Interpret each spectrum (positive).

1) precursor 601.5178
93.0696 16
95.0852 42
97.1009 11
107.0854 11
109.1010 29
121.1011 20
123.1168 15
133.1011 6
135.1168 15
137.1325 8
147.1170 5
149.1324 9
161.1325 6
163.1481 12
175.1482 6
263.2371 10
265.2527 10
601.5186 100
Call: Likely formula C39H70O5 ([M+H-H2O]+, ion C39H69O4+). Class: Glycerolipids. (p = 0.96). Elutes at 15.5 min.
Assigned peaks: m/z 601.5186 precursor | m/z 265.2527 C18H33O+ | m/z 263.2371 C18H31O+ | m/z 175.1482 C13H19+ | m/z 163.1481 C12H19+ | m/z 161.1325 C12H17+ | m/z 149.1324 C11H17+ | m/z 147.1170 C11H15+ | m/z 137.1325 C10H17+ | m/z 135.1168 C10H15+ | m/z 133.1011 C10H13+ | m/z 123.1168 C9H15+ | m/z 121.1011 C9H13+ | m/z 109.1010 C8H13+ | m/z 107.0854 C8H11+ | m/z 97.1009 C7H13+ | m/z 95.0852 C7H11+ | m/z 93.0696 C7H9+

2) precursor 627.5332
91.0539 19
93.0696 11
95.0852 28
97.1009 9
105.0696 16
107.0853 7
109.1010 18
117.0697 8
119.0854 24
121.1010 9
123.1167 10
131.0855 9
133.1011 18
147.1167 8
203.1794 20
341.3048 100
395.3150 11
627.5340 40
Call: Composition C41H71O4+; not identified further. Class: Glycerolipids. (p = 0.96). Elutes at 16.7 min.
Assigned peaks: m/z 627.5340 precursor | m/z 395.3150 C24H43O4+ | m/z 341.3048 C21H41O3+ | m/z 203.1794 C15H23+ | m/z 147.1167 C11H15+ | m/z 133.1011 C10H13+ | m/z 131.0855 C10H11+ | m/z 123.1167 C9H15+ | m/z 121.1010 C9H13+ | m/z 119.0854 C9H11+ | m/z 117.0697 C9H9+ | m/z 109.1010 C8H13+ | m/z 107.0853 C8H11+ | m/z 105.0696 C8H9+ | m/z 97.1009 C7H13+ | m/z 95.0852 C7H11+ | m/z 93.0696 C7H9+ | m/z 91.0539 C7H7+

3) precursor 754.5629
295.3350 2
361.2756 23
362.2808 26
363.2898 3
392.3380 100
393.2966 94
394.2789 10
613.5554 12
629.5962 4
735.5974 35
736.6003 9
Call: Unassigned. Elutes at 21.8 min.

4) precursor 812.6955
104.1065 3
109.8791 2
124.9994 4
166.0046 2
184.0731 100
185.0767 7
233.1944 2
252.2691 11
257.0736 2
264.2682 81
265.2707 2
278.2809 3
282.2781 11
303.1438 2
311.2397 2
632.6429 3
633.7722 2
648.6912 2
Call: Lipid: HexCer 18:1;O2/24:0 (C48H93NO8, [M+H]+). Elutes at 24.2 min.
Assigned peaks: m/z 282.2781 C18H36NO+ | m/z 264.2682 C18H34N+ | m/z 252.2691 C17H34N+

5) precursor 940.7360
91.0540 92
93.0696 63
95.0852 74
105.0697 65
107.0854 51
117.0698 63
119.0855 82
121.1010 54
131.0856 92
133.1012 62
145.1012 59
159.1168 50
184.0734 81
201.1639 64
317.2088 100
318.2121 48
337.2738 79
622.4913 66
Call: TG 58:12, C61H94O6, [M+NH4]+ (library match). Belongs to triacylglycerol. Elutes at 25.5 min.
Assigned peaks: m/z 337.2738 C21H37O3+ | m/z 201.1639 C15H21+ | m/z 159.1168 C12H15+ | m/z 145.1012 C11H13+ | m/z 133.1012 C10H13+ | m/z 131.0856 C10H11+ | m/z 121.1010 C9H13+ | m/z 119.0855 C9H11+ | m/z 117.0698 C9H9+ | m/z 107.0854 C8H11+ | m/z 105.0697 C8H9+ | m/z 95.0852 C7H11+ | m/z 93.0696 C7H9+ | m/z 91.0540 C7H7+

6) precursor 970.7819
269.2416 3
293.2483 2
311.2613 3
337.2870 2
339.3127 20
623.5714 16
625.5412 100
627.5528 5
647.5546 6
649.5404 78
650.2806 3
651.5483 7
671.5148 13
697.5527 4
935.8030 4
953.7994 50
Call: Best ion formula, uncertain: C63H104NO6+. Elutes at 26.6 min.
Assigned peaks: m/z 697.5527 C48H73O3+ | m/z 651.5483 C47H71O+ | m/z 649.5404 C40H73O6+ | m/z 647.5546 C48H71+ | m/z 625.5412 C38H73O6+

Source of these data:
Organism: Homo sapiens
Preparation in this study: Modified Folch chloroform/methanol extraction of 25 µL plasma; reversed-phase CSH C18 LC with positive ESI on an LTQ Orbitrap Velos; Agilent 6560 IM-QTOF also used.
Extract: modified Folch chloroform/methanol
Material: plasma
Method: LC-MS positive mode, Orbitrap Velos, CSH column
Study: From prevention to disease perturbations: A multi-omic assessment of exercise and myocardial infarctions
